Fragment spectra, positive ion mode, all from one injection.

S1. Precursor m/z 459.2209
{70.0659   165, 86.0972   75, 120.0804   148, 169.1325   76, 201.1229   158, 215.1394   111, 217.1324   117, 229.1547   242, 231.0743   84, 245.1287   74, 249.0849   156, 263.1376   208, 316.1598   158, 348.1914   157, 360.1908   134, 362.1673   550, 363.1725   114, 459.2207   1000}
Ion C21H32N4NaO6+, likely [M+Na]+ of C21H32N4O6; structure open. Confidence 0.94. Eluted at 3.3 min.
Peak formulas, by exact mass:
70.0659: C4H8N+
86.0972: C5H12N+
120.0804: C8H10N+
169.1325: C9H17N2O+
201.1229: C9H17N2O3+
217.1324: C13H17N2O+
229.1547: C11H21N2O3+
231.0743: C10H12N2NaO3+
249.0849: C10H14N2NaO4+
263.1376: C14H19N2O3+
348.1914: C18H26N3O4+
360.1908: C19H26N3O4+ loss of C2H6NNaO2
362.1673: C16H25N3NaO5+ loss of C5H7NO
459.2207: C21H32N4NaO6+ (precursor)
Possible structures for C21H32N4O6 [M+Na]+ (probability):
CC(C)CC(NC(=O)C1CCCN1C(=O)C1CCC(=O)N1)C(=O)N1CCCC1C(=O)O (in silico) 0.08
CCC(C)C(NC(=O)C1CCCN1C(=O)C1CCC(=O)N1)C(=O)N1CCCC1C(=O)O (in silico) 0.07
not listed 0.85

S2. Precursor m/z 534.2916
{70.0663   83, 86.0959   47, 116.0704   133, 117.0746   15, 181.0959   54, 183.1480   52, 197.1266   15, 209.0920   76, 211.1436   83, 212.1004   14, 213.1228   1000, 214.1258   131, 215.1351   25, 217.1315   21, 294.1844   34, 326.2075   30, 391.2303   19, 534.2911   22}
Ion C26H40N5O7+, likely [M+H]+ of C26H39N5O7; structure open. Confidence 0.95. Eluted at 3.3 min.
Peak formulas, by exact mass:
86.0959: C5H12N+
116.0704: C5H10NO2+
181.0959: C9H13N2O2+
183.1480: C10H19N2O+
209.0920: C10H13N2O3+
211.1436: C11H19N2O2+
213.1228: C10H17N2O3+
534.2911: C26H40N5O7+ (precursor)

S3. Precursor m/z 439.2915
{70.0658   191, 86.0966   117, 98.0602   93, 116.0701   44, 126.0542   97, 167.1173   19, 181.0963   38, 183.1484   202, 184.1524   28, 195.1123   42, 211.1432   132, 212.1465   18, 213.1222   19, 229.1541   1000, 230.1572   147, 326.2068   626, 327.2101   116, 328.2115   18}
Ion C22H39N4O5+, likely [M+H]+ of C22H38N4O5; structure open. Class: Polypeptides. Confidence 1.00. Eluted at 3.3 min.
Peak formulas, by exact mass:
70.0658: C4H8N+
86.0966: C5H12N+
98.0602: C5H8NO+
116.0701: C5H10NO2+
126.0542: C6H8NO2+
183.1484: C10H19N2O+
195.1123: C10H15N2O2+
211.1432: C11H19N2O2+
229.1541: C11H21N2O3+
326.2068: C16H28N3O4+
Possible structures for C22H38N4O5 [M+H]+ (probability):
CC(C)CC(N)C(=O)N1CCCC1C(=O)N1CCCC1C(=O)NC(CC(C)C)C(=O)O 0.13
CCC(C)C(N)C(=O)N1CCCC1C(=O)N1CCCC1C(=O)NC(CC(C)C)C(=O)O (in silico) 0.06
CCC(C)C(N)C(=O)N1CCCC1C(=O)N1CCCC1C(=O)NC(C(=O)O)C(C)CC (in silico) 0.05
CCC(C)C(NC(=O)C1CCCN1C(=O)C1CCCN1C(=O)C(N)CC(C)C)C(=O)O (in silico) 0.04
not listed 0.72

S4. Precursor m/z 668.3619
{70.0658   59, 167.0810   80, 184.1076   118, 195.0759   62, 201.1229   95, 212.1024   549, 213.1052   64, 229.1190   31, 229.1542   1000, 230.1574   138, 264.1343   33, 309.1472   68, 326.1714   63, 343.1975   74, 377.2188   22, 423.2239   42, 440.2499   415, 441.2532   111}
Ion C30H50N7O10+, likely [M+H]+ of C30H49N7O10; structure open. Class: Peptidomimetics. Confidence 1.00. Eluted at 3.3 min.
Peak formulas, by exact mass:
70.0658: C4H8N+
167.0810: C8H11N2O2+
184.1076: C8H14N3O2+
195.0759: C9H11N2O3+
201.1229: C9H17N2O3+
212.1024: C9H14N3O3+
229.1542: C11H21N2O3+
309.1472: C20H21O3+
343.1975: C15H27N4O5+
423.2239: C20H31N4O6+

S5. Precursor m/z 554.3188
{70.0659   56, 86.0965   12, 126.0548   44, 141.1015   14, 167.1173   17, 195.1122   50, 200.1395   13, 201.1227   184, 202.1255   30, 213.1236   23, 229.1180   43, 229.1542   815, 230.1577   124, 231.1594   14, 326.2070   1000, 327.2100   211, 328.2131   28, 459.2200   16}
Ion C26H44N5O8+, likely [M+H]+ of C26H43N5O8; structure open. Class: Polypeptides. Confidence 0.92. Eluted at 3.4 min.
Peak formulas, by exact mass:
70.0659: C4H8N+
126.0548: C6H8NO2+
195.1122: C10H15N2O2+
201.1227: C9H17N2O3+
229.1180: C10H17N2O4+
229.1542: C11H21N2O3+
326.2070: C16H28N3O4+
Possible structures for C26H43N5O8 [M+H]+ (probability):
CCC(C)C(NC(=O)C1CCCN1C(=O)C1CCCN1C(=O)C(NC(=O)C(N)CC(=O)O)C(C)CC)C(=O)O (in silico) 0.08
CCC(C)C(NC(=O)C(N)CC(=O)O)C(=O)N1CCCC1C(=O)N1CCCC1C(=O)NC(CC(C)C)C(=O)O (in silico) 0.03
not listed 0.89

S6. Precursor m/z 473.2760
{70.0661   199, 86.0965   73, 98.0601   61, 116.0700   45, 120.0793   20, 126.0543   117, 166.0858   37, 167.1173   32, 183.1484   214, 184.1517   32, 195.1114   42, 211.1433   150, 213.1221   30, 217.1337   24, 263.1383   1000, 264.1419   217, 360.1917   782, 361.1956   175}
Ion C25H37N4O5+, likely [M+H]+ of C25H36N4O5; structure open. Class: Polypeptides. Confidence 1.00. Eluted at 3.4 min.
Peak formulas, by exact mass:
86.0965: C5H12N+
98.0601: C5H8NO+
116.0700: C5H10NO2+
126.0543: C6H8NO2+
183.1484: C10H19N2O+
195.1114: C10H15N2O2+
211.1433: C11H19N2O2+
263.1383: C14H19N2O3+
360.1917: C19H26N3O4+
Possible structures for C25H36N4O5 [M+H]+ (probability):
CCC(C)C(N)C(=O)N1CCCC1C(=O)N1CCCC1C(=O)NC(Cc1ccccc1)C(=O)O (in silico) 0.06
CC(C)CC(N)C(=O)N1CCCC1C(=O)N1CCCC1C(=O)NC(Cc1ccccc1)C(=O)O (in silico) 0.05
not listed 0.89

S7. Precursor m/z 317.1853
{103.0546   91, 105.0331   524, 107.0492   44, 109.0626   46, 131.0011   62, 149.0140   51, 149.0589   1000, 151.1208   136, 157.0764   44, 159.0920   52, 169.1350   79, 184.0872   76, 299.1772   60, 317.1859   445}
Ion formula C18H25N2O3+; adduct and structure open. Confidence 0.97. Eluted at 3.5 min.
Peak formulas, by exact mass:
103.0546: C8H7+
105.0331: C7H5O+
107.0492: C7H7O+
149.0589: C9H9O2+
157.0764: C10H9N2+
159.0920: C10H11N2+
317.1859: C18H25N2O3+ (precursor)

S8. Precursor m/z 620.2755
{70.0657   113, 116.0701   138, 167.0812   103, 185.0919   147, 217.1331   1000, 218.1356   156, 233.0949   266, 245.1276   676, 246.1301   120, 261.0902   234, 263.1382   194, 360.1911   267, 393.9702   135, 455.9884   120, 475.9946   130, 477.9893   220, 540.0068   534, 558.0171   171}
Ion C29H42N5O8S+, likely [M+H]+ of C29H41N5O8S; structure open. Class: Polypeptides. Confidence 0.98. Eluted at 3.5 min.
Peak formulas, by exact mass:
70.0657: C4H8N+
116.0701: C5H10NO2+
167.0812: C8H11N2O2+
185.0919: C8H13N2O3+
217.1331: C13H17N2O+
245.1276: C14H17N2O2+
263.1382: C14H19N2O3+
Possible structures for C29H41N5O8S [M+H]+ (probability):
CSCCC(NC(=O)C(N)CCC(=O)O)C(=O)N1CCCC1C(=O)NC(Cc1ccccc1)C(=O)N1CCCC1C(=O)O (in silico) 0.23
not listed 0.77

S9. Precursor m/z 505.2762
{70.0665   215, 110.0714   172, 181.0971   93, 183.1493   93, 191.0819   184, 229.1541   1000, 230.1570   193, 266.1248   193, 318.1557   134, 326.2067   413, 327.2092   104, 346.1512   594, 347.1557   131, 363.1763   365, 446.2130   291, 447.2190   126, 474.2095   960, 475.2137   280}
Not annotated. Eluted at 3.5 min.

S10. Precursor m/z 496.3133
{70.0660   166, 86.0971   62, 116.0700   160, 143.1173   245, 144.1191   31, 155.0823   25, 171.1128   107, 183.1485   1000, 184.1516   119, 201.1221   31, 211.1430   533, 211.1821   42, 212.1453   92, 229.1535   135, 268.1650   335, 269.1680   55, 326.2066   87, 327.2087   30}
Ion C24H42N5O6+, likely [M+H]+ of C24H41N5O6; structure open. Confidence 0.99. Eluted at 3.6 min.
Peak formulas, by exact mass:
86.0971: C5H12N+
116.0700: C5H10NO2+
143.1173: C7H15N2O+
171.1128: C8H15N2O2+
183.1485: C10H19N2O+
211.1430: C11H19N2O2+
229.1535: C11H21N2O3+
268.1650: C13H22N3O3+
326.2066: C16H28N3O4+

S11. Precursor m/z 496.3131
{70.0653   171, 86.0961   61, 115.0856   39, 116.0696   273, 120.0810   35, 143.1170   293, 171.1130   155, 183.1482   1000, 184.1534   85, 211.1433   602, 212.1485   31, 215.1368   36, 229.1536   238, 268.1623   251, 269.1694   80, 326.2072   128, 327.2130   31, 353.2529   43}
Ion C24H42N5O6+, likely [M+H]+ of C24H41N5O6; structure open. Confidence 0.99. Eluted at 3.6 min.
Peak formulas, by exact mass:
70.0653: C4H8N+
86.0961: C5H12N+
116.0696: C5H10NO2+
143.1170: C7H15N2O+
171.1130: C8H15N2O2+
183.1482: C10H19N2O+
211.1433: C11H19N2O2+
229.1536: C11H21N2O3+
269.1694: C10H25N2O6+
326.2072: C16H28N3O4+
353.2529: C18H33N4O3+

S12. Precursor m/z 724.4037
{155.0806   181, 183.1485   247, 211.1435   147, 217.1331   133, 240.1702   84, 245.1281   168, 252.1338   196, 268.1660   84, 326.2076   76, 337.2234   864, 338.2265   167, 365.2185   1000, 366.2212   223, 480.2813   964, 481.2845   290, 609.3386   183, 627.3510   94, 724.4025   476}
Ion C37H54N7O8+, likely [M+H]+ of C37H53N7O8; structure open. Confidence 0.99. Eluted at 3.7 min.
Peak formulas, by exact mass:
155.0806: C7H11N2O2+
183.1485: C10H19N2O+
211.1435: C11H19N2O2+
217.1331: C13H17N2O+
240.1702: C12H22N3O2+
245.1281: C14H17N2O2+
252.1338: C12H18N3O3+
337.2234: C17H29N4O3+
365.2185: C18H29N4O4+
480.2813: C23H38N5O6+
724.4025: C37H54N7O8+ (precursor)
Possible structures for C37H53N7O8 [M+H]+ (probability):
CCC(C)C(NC(=O)C1CCCN1C(=O)CNC(=O)C1CCCN1C(=O)C(Cc1ccccc1)NC(=O)C1CCCN1)C(=O)N1CCCC1C(=O)O (in silico) 0.15
CC(C)CC(NC(=O)C1CCCN1C(=O)CNC(=O)C1CCCN1C(=O)C(Cc1ccccc1)NC(=O)C1CCCN1)C(=O)N1CCCC1C(=O)O (in silico) 0.03
not listed 0.82

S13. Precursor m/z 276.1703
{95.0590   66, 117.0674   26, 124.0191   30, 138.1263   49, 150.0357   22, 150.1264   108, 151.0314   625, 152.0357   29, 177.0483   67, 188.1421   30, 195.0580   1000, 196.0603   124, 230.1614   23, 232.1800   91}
Unassigned. Eluted at 3.7 min.

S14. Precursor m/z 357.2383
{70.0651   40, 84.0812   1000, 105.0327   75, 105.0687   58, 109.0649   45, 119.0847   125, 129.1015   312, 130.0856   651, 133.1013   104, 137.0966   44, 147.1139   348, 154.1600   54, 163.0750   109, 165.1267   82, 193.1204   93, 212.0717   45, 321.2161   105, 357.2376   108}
Ion C18H33N2O5+, likely [M+H]+ of C18H32N2O5; structure open. Class: Carboxylic acids and derivatives. Confidence 0.95. Eluted at 3.9 min.
Peak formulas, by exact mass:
84.0812: C5H10N+
105.0327: C7H5O+
105.0687: C8H9+
109.0649: C7H9O+
119.0847: C9H11+
129.1015: C6H13N2O+
130.0856: C6H12NO2+
133.1013: C10H13+
137.0966: C9H13O+
163.0750: C10H11O2+
165.1267: C11H17O+
321.2161: C18H29N2O3+ loss of 2 H2O
357.2376: C18H33N2O5+ (precursor)

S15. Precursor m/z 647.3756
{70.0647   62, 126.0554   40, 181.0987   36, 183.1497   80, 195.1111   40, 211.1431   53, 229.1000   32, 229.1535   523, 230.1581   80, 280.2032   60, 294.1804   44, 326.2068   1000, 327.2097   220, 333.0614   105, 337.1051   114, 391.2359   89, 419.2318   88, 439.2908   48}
Ion C32H51N6O8+, likely [M+H]+ of C32H50N6O8; structure open. Class: Polypeptides. Confidence 0.99. Eluted at 3.9 min.
Peak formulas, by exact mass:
70.0647: C4H8N+
183.1497: C10H19N2O+
211.1431: C11H19N2O2+
229.1535: C11H21N2O3+
294.1804: C15H24N3O3+
326.2068: C16H28N3O4+
333.0614: C17H9N4O4+
439.2908: C22H39N4O5+

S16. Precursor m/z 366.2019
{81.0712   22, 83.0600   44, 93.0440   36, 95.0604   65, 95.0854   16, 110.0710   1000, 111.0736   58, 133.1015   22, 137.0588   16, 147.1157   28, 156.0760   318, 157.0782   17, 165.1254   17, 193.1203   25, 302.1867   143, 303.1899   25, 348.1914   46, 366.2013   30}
Ion C18H28N3O5+, likely [M+H]+ of C18H27N3O5; structure open. Class: Carboxylic acids and derivatives. Confidence 0.98. Eluted at 3.9 min.
Peak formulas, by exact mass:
83.0600: C4H7N2+
95.0604: C5H7N2+
110.0710: C5H8N3+
156.0760: C6H10N3O2+
302.1867: C17H24N3O2+ loss of CH2O2 + H2O
348.1914: C18H26N3O4+ loss of H2O
366.2013: C18H28N3O5+ (precursor)

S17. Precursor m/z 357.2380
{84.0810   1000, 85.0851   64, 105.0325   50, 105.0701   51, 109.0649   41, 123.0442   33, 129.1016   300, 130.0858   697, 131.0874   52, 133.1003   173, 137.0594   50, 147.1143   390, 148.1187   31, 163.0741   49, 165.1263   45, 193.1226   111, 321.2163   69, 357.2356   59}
Ion C18H33N2O5+, likely [M+H]+ of C18H32N2O5; structure open. Confidence 0.97. Eluted at 4.0 min.
Peak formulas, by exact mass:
84.0810: C5H10N+
105.0325: C7H5O+
105.0701: C8H9+
109.0649: C7H9O+
129.1016: C6H13N2O+
130.0858: C6H12NO2+
133.1003: C10H13+
137.0594: C8H9O2+
163.0741: C10H11O2+
165.1263: C11H17O+
193.1226: C12H17O2+
321.2163: C18H29N2O3+ loss of 2 H2O
357.2356: C18H33N2O5+ (precursor)

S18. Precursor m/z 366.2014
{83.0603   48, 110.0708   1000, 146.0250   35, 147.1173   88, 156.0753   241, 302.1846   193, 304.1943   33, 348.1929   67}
Ion C18H28N3O5+, likely [M+H]+ of C18H27N3O5; structure open. Class: Carboxylic acids and derivatives. Confidence 0.97. Eluted at 4.0 min.
Peak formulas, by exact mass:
83.0603: C4H7N2+
110.0708: C5H8N3+
147.1173: C11H15+
302.1846: C17H24N3O2+ loss of CH2O2 + H2O

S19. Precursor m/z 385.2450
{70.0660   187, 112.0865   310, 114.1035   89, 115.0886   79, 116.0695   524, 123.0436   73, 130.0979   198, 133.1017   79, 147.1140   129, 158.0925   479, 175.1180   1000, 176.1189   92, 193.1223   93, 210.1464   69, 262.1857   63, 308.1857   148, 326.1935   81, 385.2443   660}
Ion C18H33N4O5+, likely [M+H]+ of C18H32N4O5; structure open. Confidence 0.98. Eluted at 4.0 min.
Peak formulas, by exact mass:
112.0865: C5H10N3+
116.0695: C5H10NO2+
123.0436: C7H7O2+
130.0979: C5H12N3O+
133.1017: C10H13+
158.0925: C6H12N3O2+
175.1180: C6H15N4O2+
193.1223: C12H17O2+
308.1857: C17H26NO4+ loss of CH7N3O
385.2443: C18H33N4O5+ (precursor)

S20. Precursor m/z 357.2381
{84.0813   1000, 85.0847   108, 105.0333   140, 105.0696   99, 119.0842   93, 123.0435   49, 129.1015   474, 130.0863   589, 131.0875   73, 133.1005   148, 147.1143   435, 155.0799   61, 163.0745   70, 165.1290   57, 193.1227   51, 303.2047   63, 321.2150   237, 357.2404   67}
Ion C18H33N2O5+, likely [M+H]+ of C18H32N2O5; structure open. Class: Carboxylic acids and derivatives. Confidence 0.97. Eluted at 4.0 min.
Peak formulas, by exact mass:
84.0813: C5H10N+
105.0333: C7H5O+
105.0696: C8H9+
123.0435: C7H7O2+
129.1015: C6H13N2O+
130.0863: C6H12NO2+
133.1005: C10H13+
163.0745: C10H11O2+
193.1227: C12H17O2+
303.2047: C18H27N2O2+ loss of 3 H2O
357.2404: C18H33N2O5+ (precursor)

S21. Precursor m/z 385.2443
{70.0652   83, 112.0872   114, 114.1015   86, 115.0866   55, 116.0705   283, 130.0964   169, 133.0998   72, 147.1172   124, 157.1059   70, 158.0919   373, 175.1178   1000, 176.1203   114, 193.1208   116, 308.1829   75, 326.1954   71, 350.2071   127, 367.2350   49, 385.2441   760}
Ion C18H33N4O5+, likely [M+H]+ of C18H32N4O5; structure open. Class: Carboxylic acids and derivatives. Confidence 0.97. Eluted at 4.0 min.
Peak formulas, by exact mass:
70.0652: C4H8N+
112.0872: C5H10N3+
114.1015: C5H12N3+
115.0866: C5H11N2O+
116.0705: C5H10NO2+
130.0964: C5H12N3O+
147.1172: C11H15+
158.0919: C6H12N3O2+
175.1178: C6H15N4O2+
193.1208: C10H15N3O+•
326.1954: C17H28NO5+ loss of CH5N3
350.2071: C18H28N3O4+ loss of H2O + NH3
385.2441: C18H33N4O5+ (precursor)

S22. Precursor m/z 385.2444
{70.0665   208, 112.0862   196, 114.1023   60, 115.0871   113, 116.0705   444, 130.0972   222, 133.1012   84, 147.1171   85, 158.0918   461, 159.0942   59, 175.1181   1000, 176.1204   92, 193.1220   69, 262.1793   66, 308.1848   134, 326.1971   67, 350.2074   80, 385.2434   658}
Ion C18H33N4O5+, likely [M+H]+ of C18H32N4O5; structure open. Class: Carboxylic acids and derivatives. Confidence 0.98. Eluted at 4.0 min.
Peak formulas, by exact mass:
112.0862: C5H10N3+
114.1023: C5H12N3+
115.0871: C5H11N2O+
116.0705: C5H10NO2+
130.0972: C5H12N3O+
133.1012: C10H13+
147.1171: C11H15+
158.0918: C6H12N3O2+
175.1181: C6H15N4O2+
193.1220: C12H17O2+
262.1793: C16H24NO2+
308.1848: C17H26NO4+ loss of CH7N3O
350.2074: C18H28N3O4+ loss of H2O + NH3
385.2434: C18H33N4O5+ (precursor)

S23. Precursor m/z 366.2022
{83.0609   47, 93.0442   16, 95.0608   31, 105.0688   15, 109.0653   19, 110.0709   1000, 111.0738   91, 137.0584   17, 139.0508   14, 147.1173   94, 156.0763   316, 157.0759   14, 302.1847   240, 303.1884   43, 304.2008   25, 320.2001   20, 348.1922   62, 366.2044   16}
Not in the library, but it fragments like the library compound (CCCCCCCCCC(=O)N=C(Cc1c[nH]cn1)C(=O)O) offset by +58.0055 = +C2H2O2. (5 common, 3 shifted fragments) Ion C18H28N3O5+, neutral C18H27N3O5. The scaffold is a hypothesis. Eluted at 4.0 min.
Peak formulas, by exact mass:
83.0609: C4H7N2+
93.0442: C5H5N2+
95.0608: C5H7N2+
110.0709: C5H8N3+
156.0763: C6H10N3O2+
348.1922: C18H26N3O4+ loss of H2O
366.2044: C18H28N3O5+ (precursor)

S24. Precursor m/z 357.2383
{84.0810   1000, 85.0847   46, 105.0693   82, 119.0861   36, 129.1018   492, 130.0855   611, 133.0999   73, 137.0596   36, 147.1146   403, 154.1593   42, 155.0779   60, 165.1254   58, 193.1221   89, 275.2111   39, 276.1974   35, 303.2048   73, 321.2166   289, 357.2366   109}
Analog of FA 10:1 amide of lysine; mass difference +58.0055, +C2H2O2. (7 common, 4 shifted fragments) Formula C18H32N2O5, [M+H]+. The link is tentative. Eluted at 4.1 min.
Peak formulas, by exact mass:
84.0810: C5H10N+
129.1018: C6H13N2O+
130.0855: C6H12NO2+
137.0596: C8H9O2+
193.1221: C12H17O2+
321.2166: C18H29N2O3+ loss of 2 H2O
357.2366: C18H33N2O5+ (precursor)

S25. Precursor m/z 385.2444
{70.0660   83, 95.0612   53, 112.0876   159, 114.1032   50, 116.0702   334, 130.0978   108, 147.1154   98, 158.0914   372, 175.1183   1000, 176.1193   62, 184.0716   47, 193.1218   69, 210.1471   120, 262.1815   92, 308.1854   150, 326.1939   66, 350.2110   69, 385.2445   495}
Ion C18H33N4O5+, likely [M+H]+ of C18H32N4O5; structure open. Confidence 0.97. Eluted at 4.1 min.
Peak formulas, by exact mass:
116.0702: C5H10NO2+
130.0978: C5H12N3O+
158.0914: C6H12N3O2+
175.1183: C6H15N4O2+
184.0716: C7H10N3O3+
193.1218: C12H17O2+
210.1471: C10H18N4O+•
308.1854: C17H26NO4+ loss of CH7N3O
385.2445: C18H33N4O5+ (precursor)

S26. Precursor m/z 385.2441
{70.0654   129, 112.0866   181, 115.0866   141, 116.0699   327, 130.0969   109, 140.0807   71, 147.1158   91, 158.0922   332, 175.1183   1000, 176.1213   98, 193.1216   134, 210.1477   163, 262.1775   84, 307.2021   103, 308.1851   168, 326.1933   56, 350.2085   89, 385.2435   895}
Ion C18H33N4O5+, likely [M+H]+ of C18H32N4O5; structure open. Class: Carboxylic acids and derivatives. Confidence 0.97. Eluted at 4.1 min.
Peak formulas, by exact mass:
70.0654: C4H8N+
112.0866: C5H10N3+
115.0866: C5H11N2O+
116.0699: C5H10NO2+
130.0969: C5H12N3O+
140.0807: C6H10N3O+
147.1158: C11H15+
158.0922: C6H12N3O2+
175.1183: C6H15N4O2+
193.1216: C12H17O2+
210.1477: C12H20NO2+
307.2021: C17H27N2O3+ loss of CH6N2O2
308.1851: C17H26NO4+ loss of CH7N3O
385.2435: C18H33N4O5+ (precursor)

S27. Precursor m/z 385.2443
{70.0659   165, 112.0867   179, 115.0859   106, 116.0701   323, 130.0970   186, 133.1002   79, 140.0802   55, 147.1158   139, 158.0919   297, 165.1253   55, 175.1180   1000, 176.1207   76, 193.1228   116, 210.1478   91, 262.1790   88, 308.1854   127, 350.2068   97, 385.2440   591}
Ion C18H33N4O5+, likely [M+H]+ of C18H32N4O5; structure open. Confidence 0.98. Eluted at 4.1 min.
Peak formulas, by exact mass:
70.0659: C4H8N+
112.0867: C5H10N3+
115.0859: C5H11N2O+
116.0701: C5H10NO2+
130.0970: C5H12N3O+
133.1002: C10H13+
147.1158: C11H15+
158.0919: C6H12N3O2+
175.1180: C6H15N4O2+
193.1228: C12H17O2+
210.1478: C12H20NO2+
262.1790: C16H24NO2+
308.1854: C17H26NO4+ loss of CH7N3O
350.2068: C18H28N3O4+ loss of H2O + NH3
385.2440: C18H33N4O5+ (precursor)

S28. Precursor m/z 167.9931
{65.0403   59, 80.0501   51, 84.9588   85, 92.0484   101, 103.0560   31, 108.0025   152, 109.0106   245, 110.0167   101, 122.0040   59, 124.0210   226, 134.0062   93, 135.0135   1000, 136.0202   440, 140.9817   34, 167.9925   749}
Neutral formula C7H5NS2 ([M+H]+); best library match 2-Mercaptobenzothiazole, SMILES S=c1[nH]c2ccccc2s1. (Benzothiazoles). Eluted at 4.3 min.
Peak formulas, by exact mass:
92.0484: C6H6N+ loss of CS2
108.0025: C6H4S+•
109.0106: C6H5S+ loss of CHNS
124.0210: C6H6NS+ loss of CS
134.0062: C7H4NS+ loss of H2S
135.0135: C7H5NS+•
140.9817: C6H5S2+ loss of HCN
167.9925: C7H6NS2+ (precursor)

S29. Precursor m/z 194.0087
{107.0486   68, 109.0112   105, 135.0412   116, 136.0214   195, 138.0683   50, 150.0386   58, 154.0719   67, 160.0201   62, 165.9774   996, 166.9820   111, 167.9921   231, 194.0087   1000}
Ion formula C9H8NS2+; adduct and structure open. This ion alone may not settle the call. Confidence 0.97. Eluted at 4.3 min.
Peak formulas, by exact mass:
109.0112: C6H5S+ loss of C3H3NS
136.0214: C7H6NS+ loss of C2H2S
165.9774: C7H4NS2+ loss of C2H4
194.0087: C9H8NS2+ (precursor)

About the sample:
Source: Homo sapiens
Acquired on: maXis
Study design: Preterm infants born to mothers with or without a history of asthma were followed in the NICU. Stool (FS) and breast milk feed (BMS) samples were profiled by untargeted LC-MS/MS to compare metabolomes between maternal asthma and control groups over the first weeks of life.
Sample: method: C18 RP-UHPLC, positive mode, Bruker maXis; clinical group: preterm infant; material: milk feed
Title: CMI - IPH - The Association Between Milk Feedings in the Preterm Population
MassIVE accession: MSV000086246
